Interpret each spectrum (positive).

{"title": "S1", "z": "1+", "prec_mz": 594.2242, "ions": [[85.029, 55, "C4H5O2+"], [90.055, 67], [97.029, 16, "C5H5O2+"], [127.039, 54, "C6H7O3+"], [145.050, 100, "C6H9O4+"], [163.060, 29, "C6H11O5+"], [271.080, 6], [289.094, 5], [325.116, 9], [335.243, 11, "C17H35O6+"], [335.279, 7]]}
Assignment: Ion formula C21H40NO18+; adduct and structure open. Likely class: Organooxygen compounds. Confidence 0.93. RT = 1.9 min

{"title": "S2", "z": "1+", "prec_mz": 464.2498, "ions": [[85.029, 3], [185.133, 14, "C14H17+"], [203.143, 22, "C14H19O+"], [205.122, 9, "C13H17O2+"], [213.128, 15, "C15H17O+"], [219.137, 3], [221.155, 13, "C14H21O2+"], [223.133, 9, "C13H19O3+"], [231.138, 100, "C15H19O2+"], [249.149, 84, "C15H21O3+"], [267.160, 25, "C15H23O4+ loss of C6H15NO6"], [335.198, 6], [335.235, 5], [379.134, 3]]}
Assignment: C21H38NO10+; most likely C21H34O10 as [M+NH4]+. No structure assigned. Likely class: Prenol lipids. Confidence 0.99. RT = 2.1 min

{"title": "S3", "z": "1+", "prec_mz": 469.2046, "ions": [[160.122, 1], [164.989, 1], [185.043, 1, "C6H10NaO5+"], [289.142, 1, "C15H22NaO4+ loss of C6H12O6"], [307.152, 14, "C15H24NaO5+ loss of C6H10O5"], [407.206, 2, "C20H32NaO7+ loss of CH2O3"], [425.214, 11, "C20H34NaO8+ loss of CO2"], [425.267, 1], [451.194, 3, "C21H32NaO9+ loss of H2O"], [469.206, 100, "C21H34NaO10+ (precursor)"]]}
Assignment: C21H34NaO10+; most likely C21H34O10 as [M+Na]+. No structure assigned. Confidence 0.99. RT = 3.4 min

{"title": "S4", "z": "1+", "prec_mz": 464.2491, "ions": [[95.086, 3], [145.049, 3], [175.148, 4, "C13H19+"], [185.133, 15, "C14H17+"], [203.143, 28, "C14H19O+"], [205.122, 3], [213.127, 10, "C15H17O+"], [221.154, 16, "C14H21O2+"], [231.138, 100, "C15H19O2+"], [249.148, 43, "C15H21O3+"], [267.159, 18, "C15H23O4+ loss of C6H15NO6"]]}
Assignment: C21H38NO10+; most likely C21H34O10 as [M+NH4]+. No structure assigned. Likely class: Prenol lipids. Confidence 1.00. RT = 3.5 min

{"title": "S5", "z": "1+", "prec_mz": 469.2041, "ions": [[53.012, 1], [56.979, 1], [95.025, 1], [167.107, 1, "C10H15O2+"], [173.806, 1], [183.064, 1, "C9H11O4+"], [253.215, 1, "C14H30NaO2+"], [289.141, 7, "C15H22NaO4+ loss of C6H12O6"], [303.272, 1], [307.152, 12, "C15H24NaO5+ loss of C6H10O5"], [317.084, 1, "C11H18NaO9+ loss of C10H16O"], [351.140, 1, "C16H24NaO7+ loss of C5H10O3"], [377.158, 3, "C18H26NaO7+ loss of C3H8O3"], [381.189, 1, "C18H30NaO7+ loss of C3H4O3"], [407.204, 2, "C20H32NaO7+ loss of CH2O3"], [451.193, 16, "C21H32NaO9+ loss of H2O"], [469.205, 100, "C21H34NaO10+ (precursor)"]]}
Assignment: C21H34NaO10+; most likely C21H34O10 as [M+Na]+. No structure assigned. Confidence 0.94. RT = 3.7 min

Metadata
Source: Ratibida pinnata
Mass spectrometer: Orbitrap Fusion
Run details: setting: botanical garden, adult live plants; material: flower
Dataset: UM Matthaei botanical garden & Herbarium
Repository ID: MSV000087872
